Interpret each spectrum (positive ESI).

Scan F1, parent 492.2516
> 86.097,100 C5H12N+
> 104.053,42 C4H10NS+
> 113.071,34 C5H9N2O+
> 116.071,21 C5H10NO2+
> 136.076,24 C8H10NO+
> 161.074,26 C6H13N2OS+
> 187.144,21 C9H19N2O2+
> 189.069,30
> 197.128,25 C10H17N2O2+
> 254.150,38 C12H20N3O3+
-> Likely formula C20H37N5O7S ([M+H]+, ion C20H38N5O7S+). Estimated probability 0.96. Observed at 1.7 min.

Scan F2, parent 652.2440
> 85.029,22 C4H5O2+
> 120.081,20 C8H10N+
> 127.039,11 C6H7O3+
> 166.086,27 C9H12NO2+
> 244.097,14 C14H14NO3+
> 264.123,21 C14H18NO4+
> 292.118,39 C15H18NO5+
> 310.128,100 C15H20NO6+
> 311.131,18
> 472.181,17 C21H30NO11+
-> Ion formula C27H42NO17+; adduct and structure open. Estimated probability 1.00. Observed at 0.6 min.

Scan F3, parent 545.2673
> 86.097,97 C5H12N+
> 87.056,58 C3H7N2O+
> 120.081,44 C8H10N+
> 166.086,42 C9H12NO2+
> 183.113,33 C9H15N2O2+
> 200.139,100 C9H18N3O2+
> 211.107,31 C10H15N2O3+
> 228.134,83 C10H18N3O3+
> 301.115,35 C11H17N4O6+
> 318.141,34 C11H20N5O6+
-> Likely formula C21H36N8O9 ([M+H]+, ion C21H37N8O9+). Likely class: Polypeptides. Estimated probability 0.98. Observed at 0.6 min.

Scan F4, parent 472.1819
> 84.081,20 C5H10N+
> 85.029,25 C4H5O2+
> 120.081,77 C8H10N+
> 129.102,71
> 166.086,83 C9H12NO2+
> 244.097,22 C14H14NO3+
> 264.123,35 C14H18NO4+
> 292.118,51 C15H18NO5+
> 310.128,100 C15H20NO6+
> 311.132,21
-> Ion formula C21H30NO11+; adduct and structure open. Another ion of the same compound would help confirm this. Estimated probability 0.93. Observed at 0.6 min.

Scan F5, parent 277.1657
> 86.097,11
> 114.103,36 C5H12N3+
> 129.102,8
> 147.044,100 C9H7O2+
> 148.047,11
> 149.023,8
> 217.133,9 C13H17N2O+
> 218.118,9 C13H16NO2+
> 260.139,17 C14H18N3O2+
> 277.166,90 precursor
-> Level 3: C14H20N4O2 | [M+H]+ | Coumaroyl agmatine or isomer | NC(N)=NCCCCNC(=O)C=Cc1ccc(O)cc1. Class: Phenylpropanoids and polyketides > Cinnamic acids and derivatives. Observed at 1.4 min.

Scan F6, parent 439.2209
> 110.071,9 C5H8N3+
> 114.103,20 C5H12N3+
> 120.081,23 C8H10N+
> 147.044,99 C9H7O2+
> 148.048,12
> 188.071,11 C11H10NO2+
> 213.123,11 C10H17N2O3+
> 260.139,12 C14H18N3O2+
> 277.165,13 C14H21N4O2+
> 439.219,100 precursor
-> Likely formula C20H30N4O7 ([M+H]+, ion C20H31N4O7+). Estimated probability 0.91. Observed at 1.2 min.
Chance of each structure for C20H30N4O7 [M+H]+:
- N=C(N)NCCCCNC(=O)C=Cc1ccc(OC2OC(CO)C(O)C(O)C2O)cc1 (in silico) (21%)
- something else (79%)

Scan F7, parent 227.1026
> 84.045,50 C4H6NO+ from *C1CCC(=O)N1
> 116.071,100 C5H10NO2+
> 117.074,6
> 181.097,17 C9H13N2O2+
> 209.092,17 C10H13N2O3+
> 227.102,28 precursor
-> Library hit: PyroGlu-Pro; C10H14N2O4; [M+H]+; C1(C(=O)O)CCCN1C(=O)C1CCC(=O)N1. Observed at 0.6 min.

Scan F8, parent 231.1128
> 118.050,7
> 130.065,15 C9H8N+ indolylmethyl (quinolinium)
> 144.081,7 C10H10N+
> 146.060,11 C9H8NO+
> 158.096,100 C11H12N+
> 159.100,14
> 168.081,18 C12H10N+
> 188.070,33 C11H10NO2+
> 214.086,31 C13H12NO2+
> 231.113,21 precursor
-> [M+H]+, C13H14N2O2, CC1NC(C(=O)O)Cc2c1[nH]c1ccccc21, Tetrahydroharman-3-carboxylic acid [level 2]. Class: Alkaloids and derivatives > Harmala alkaloids. Observed at 1.8 min.

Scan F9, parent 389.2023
> 84.045,12 C4H6NO+
> 84.081,9 C5H10N+
> 86.097,100 C5H12N+
> 129.104,8
> 149.023,98 C8H5O3+
> 167.034,10 C8H7O4+
> 173.129,8 C8H17N2O2+
> 201.123,8 C9H17N2O3+
> 203.139,10 C9H19N2O3+
> 355.187,8
-> Likely formula C16H28N4O7 ([M+H]+, ion C16H29N4O7+). Estimated probability 0.92. Observed at 0.8 min.

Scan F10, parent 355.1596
> 84.045,37 C4H6NO+
> 116.071,100 C5H10NO2+
> 120.081,47 C8H10N+
> 129.066,32 C5H9N2O2+
> 130.050,12 C5H8NO3+
> 147.076,10 C5H11N2O3+
> 166.086,39 C9H12NO2+
> 181.097,13 C9H13N2O2+
> 224.081,20 C13H10N3O+
> 240.098,16 C10H14N3O4+
-> Likely formula C15H22N4O6 ([M+H]+, ion C15H23N4O6+). Estimated probability 0.97. Observed at 0.6 min.
Chance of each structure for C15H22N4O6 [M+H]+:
- NC(=O)CCC(NC(=O)C1CCC(=O)N1)C(=O)N1CCCC1C(=O)O (in silico) (21%)
- something else (79%)

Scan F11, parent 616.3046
> 86.097,84 C5H12N+
> 87.056,54 C3H7N2O+
> 183.113,36 C9H15N2O2+
> 200.139,100 C9H18N3O2+
> 211.108,34 C10H15N2O3+
> 212.067,36 C8H10N3O4+
> 228.134,92 C10H18N3O3+
> 229.093,62
> 300.130,44
> 527.257,53 C21H35N8O8+
-> Likely formula C24H41N9O10 ([M+H]+, ion C24H42N9O10+). Estimated probability 0.99. Observed at 0.6 min.

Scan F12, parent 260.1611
> 83.061,36 C4H7N2+
> 84.045,51 C4H6NO+
> 86.097,76 C5H12N+
> 129.066,18 C5H9N2O2+
> 132.102,54 C6H14NO2+
> 143.118,20 C7H15N2O+
> 196.145,15 C10H18N3O+
> 197.128,89 C10H17N2O2+
> 242.150,100 C11H20N3O3+
> 243.134,52 C11H19N2O4+
-> Likely formula C11H21N3O4 ([M+H]+, ion C11H22N3O4+). Likely class: Carboxylic acids and derivatives. Estimated probability 0.99. Observed at 0.6 min.
Chance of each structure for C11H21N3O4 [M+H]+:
- Gln-Ile, CCC(C)C(NC(=O)C(N)CCC(N)=O)C(=O)O (10%)
- Gln-Leu, CC(C)CC(NC(=O)C(N)CCC(N)=O)C(=O)O (6%)
- something else (84%)

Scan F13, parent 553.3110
> 86.097,10 C5H12N+
> 110.072,100 C5H8N3+
> 143.118,7 C7H15N2O+
> 252.109,16
> 253.092,7
> 290.161,28
> 308.171,24
> 383.204,18 C16H27N6O5+
> 422.214,6 C18H28N7O5+
> 553.311,23 precursor
-> Level 4: C24H40N8O7 | [M+H]+. Observed at 1.7 min.

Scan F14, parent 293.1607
> 86.097,31 C5H12N+
> 120.081,11 C8H10N+
> 129.114,11 C5H13N4+
> 136.076,35 C8H10NO+
> 147.044,100 C9H7O2+
> 148.047,12
> 182.081,16 C9H12NO3+
> 247.108,11 C13H15N2O3+
> 275.150,22 C14H19N4O2+
> 293.160,64 precursor
-> Likely formula C14H20N4O3 ([M+H]+, ion C14H21N4O3+). Likely class: Cinnamic acids and derivatives. Estimated probability 0.91. Observed at 1.4 min.
Chance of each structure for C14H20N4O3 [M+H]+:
- N=C(N)NCC(O)CCNC(=O)C=Cc1ccc(O)cc1 (33%)
- NC(N)=NCCC(O)CNC(=O)C=Cc1ccc(O)cc1 (16%)
- something else (51%)

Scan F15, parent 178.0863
> 91.055,8 C7H7+
> 109.029,10 C6H5O2+
> 119.049,19 C8H7O+
> 121.065,100 C8H9O+
> 133.101,9
> 135.080,7 C9H11O+
> 138.091,7
> 147.044,29 C9H7O2+
> 160.076,30 C10H10NO+
> 178.086,62 precursor
-> Ion formula C10H12NO2+; adduct and structure open. Estimated probability 1.00. Observed at 1.7 min.

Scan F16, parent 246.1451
> 86.097,56 C5H12N+
> 87.056,52 C3H7N2O+
> 132.102,33 C6H14NO2+
> 141.102,69 C7H13N2O+
> 166.086,100 C9H12NO2+
> 184.043,72
> 187.108,65 C8H15N2O3+
> 212.092,96
> 229.118,46 C10H17N2O4+
> 230.048,70
-> Likely formula C10H19N3O4 ([M+H]+, ion C10H20N3O4+). Likely class: Carboxylic acids and derivatives. Estimated probability 0.97. Observed at 0.6 min.

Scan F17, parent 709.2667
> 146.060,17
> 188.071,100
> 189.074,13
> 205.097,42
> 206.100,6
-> Unknown. Observed at 1.1 min.

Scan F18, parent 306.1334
> 85.029,16 C4H5O2+
> 103.039,16 C4H7O3+
> 110.072,14
> 120.081,14 C8H10N+
> 127.039,29 C6H7O3+
> 147.044,15 C9H7O2+
> 173.060,13 C11H9O2+
> 201.055,15 C12H9O3+
> 219.065,100 C12H11O4+
> 220.068,15
-> Best ion formula, uncertain: C16H20NO5+. Estimated probability 0.76. Observed at 1.2 min.

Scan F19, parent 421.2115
> 86.097,100 C5H12N+
> 123.044,19 C7H7O2+
> 139.039,23 C7H7O3+
> 142.123,27 C8H16NO+
> 150.058,31 C5H12NO2S+
> 159.076,18 C6H11N2O3+
> 187.144,44 C9H19N2O2+
> 207.080,35
> 215.139,43 C10H19N2O3+
> 308.127,14 C11H22N3O5S+
-> Likely formula C17H32N4O6S ([M+H]+, ion C17H33N4O6S+). Likely class: Polypeptides. Estimated probability 0.90. Observed at 1.7 min.
Chance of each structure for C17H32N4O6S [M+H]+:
- CSCCC(NC(=O)CNC(=O)C(NC(=O)C(N)CC(C)C)C(C)O)C(=O)O (in silico) (6%)
- CCC(C)C(N)C(=O)NC(C(=O)NCC(=O)NC(CCSC)C(=O)O)C(C)O (in silico) (4%)
- something else (90%)

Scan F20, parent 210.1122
> 96.045,47 C5H6NO+
> 99.044,8 C5H7O2+
> 109.065,9 C7H9O+
> 121.065,9 C8H9O+
> 136.076,26 C8H10NO+
> 149.060,14 C9H9O2+
> 151.075,12 C9H11O2+
> 153.091,12 C9H13O2+
> 193.088,8
> 210.112,100 precursor
-> Likely formula C11H15NO3 ([M+H]+, ion C11H16NO3+). Estimated probability 0.72. Observed at 1.4 min.

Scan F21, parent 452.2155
> 84.045,12 C4H6NO+
> 85.029,9 C4H5O2+
> 116.071,19 C5H10NO2+
> 123.044,26 C7H7O2+
> 139.039,56 C7H7O3+
> 147.044,8 C9H7O2+
> 165.054,11 C9H9O3+
> 213.123,100 C10H17N2O3+
> 214.127,14
> 291.086,9 C15H15O6+
-> Likely formula C20H29N5O7 ([M+H]+, ion C20H30N5O7+). Estimated probability 0.90. Observed at 1.4 min.
Chance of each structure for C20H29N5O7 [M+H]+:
- NC(=O)CCC(NC(=O)C1CCC(=O)N1)C(=O)N1CCCC1C(=O)N1CCCC1C(=O)O (in silico) (13%)
- something else (87%)

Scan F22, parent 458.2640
> 86.097,79 C5H12N+
> 116.071,90 C5H10NO2+
> 143.118,97 C7H15N2O+
> 171.113,100 C8H15N2O2+
> 173.095,41 C10H11N3+•
> 188.070,56 C11H10NO2+
> 217.121,32 C12H15N3O+•
> 242.150,36 C11H20N3O3+
> 270.145,29 C12H20N3O4+
> 343.198,47 C15H27N4O5+
-> Likely formula C20H35N5O7 ([M+H]+, ion C20H36N5O7+). Estimated probability 0.93. Observed at 1.1 min.

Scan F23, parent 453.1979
> 84.045,14 C4H6NO+
> 116.071,56 C5H10NO2+
> 120.081,7 C8H10N+
> 139.039,9 C7H7O3+
> 147.044,11 C9H7O2+
> 166.086,5 C9H12NO2+
> 181.097,11 C9H13N2O2+
> 209.092,14 C10H13N2O3+
> 227.102,100 C10H15N2O4+
> 228.105,15
-> Ion formula C20H29N4O8+; adduct and structure open. Estimated probability 0.93. Observed at 0.6 min.

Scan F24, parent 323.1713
> 86.097,6 C5H12N+
> 112.087,8 C5H10N3+
> 129.113,11 C5H13N4+
> 145.028,18 C9H5O2+
> 147.124,6 C5H15N4O+
> 177.055,100 C10H9O3+
> 178.058,14
> 246.112,4 C14H16NO3+
> 305.161,18 C15H21N4O3+
> 323.172,56 precursor
-> Likely formula C15H22N4O4 ([M+H]+, ion C15H23N4O4+). Likely class: Cinnamic acids and derivatives. Estimated probability 0.91. Observed at 1.8 min.

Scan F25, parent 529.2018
> 85.029,16 C4H5O2+
> 144.081,17 C10H10N+
> 156.083,16
> 188.070,38 C11H10NO2+
> 229.097,100 C13H13N2O2+
> 230.104,17
> 276.123,12 C15H18NO4+
> 332.119,15 C10H22NO11+
> 349.139,42 C17H21N2O6+
> 511.192,15 C23H31N2O11+
-> Likely formula C23H32N2O12 ([M+H]+, ion C23H33N2O12+). Estimated probability 0.98. Observed at 1.1 min.

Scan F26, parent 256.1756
> 86.097,8
> 89.060,100 C4H9O2+
> 90.064,5
> 104.107,49
> 123.117,7 C9H15+
> 133.086,64 C6H13O3+
> 151.096,5 C6H15O4+
> 177.112,10 C8H17O4+
> 239.149,71 C10H23O6+
> 240.152,10
-> Ion formula C10H26NO6+; adduct and structure open. Likely class: Organooxygen compounds. Estimated probability 1.00. Observed at 1.0 min.

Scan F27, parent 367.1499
> 130.065,21 C9H8N+
> 144.081,28 C10H10N+
> 146.060,34 C9H8NO+
> 156.081,29 C11H10N+
> 188.070,76 C11H10NO2+
> 229.097,100 C13H13N2O2+
> 258.112,22 C15H16NO3+
> 276.123,23 C15H18NO4+
> 332.111,41
> 349.139,45
-> Tentative: 1-beta-D-Glucopyranosyl-L-tryptophan (C17H22N2O7, [M+H]+), NC(Cc1cn(C2OC(CO)C(O)C(O)C2O)c2ccccc12)C(=O)O, or a close isomer. Observed at 1.1 min.

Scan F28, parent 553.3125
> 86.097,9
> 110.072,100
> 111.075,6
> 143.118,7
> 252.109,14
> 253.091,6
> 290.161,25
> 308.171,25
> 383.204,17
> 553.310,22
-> Unknown. Observed at 1.6 min.

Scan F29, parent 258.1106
> 84.045,10 C4H6NO+
> 84.081,22 C5H10N+
> 86.097,30 C5H12N+
> 104.107,100 C5H14NO+
> 125.000,9 C2H6O4P+
> 129.102,7
> 130.086,12 C6H12NO2+
> 132.102,7 C6H14NO2+
> 184.073,7 C5H15NO4P+
> 258.111,25 precursor
-> Ion formula C8H21NO6P+; adduct and structure open. Estimated probability 1.00. Observed at 0.8 min.

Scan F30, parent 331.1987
> 84.045,5 C4H6NO+
> 84.081,8 C5H10N+
> 86.097,100 C5H12N+
> 87.100,5
> 129.104,10
> 149.062,6
> 185.165,12 C10H21N2O+
> 189.123,9 C8H17N2O3+
> 203.139,7 C9H19N2O3+
> 215.139,5 C10H19N2O3+
-> Likely formula C14H26N4O5 ([M+H]+, ion C14H27N4O5+). Estimated probability 0.93. Observed at 0.7 min.

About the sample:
Listed for the study as a whole: Homo sapiens, environmental samples
Acquired on: Orbitrap (Q-Exactive)
Study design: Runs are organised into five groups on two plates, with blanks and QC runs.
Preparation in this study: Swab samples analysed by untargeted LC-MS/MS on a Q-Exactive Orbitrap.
Material: swab
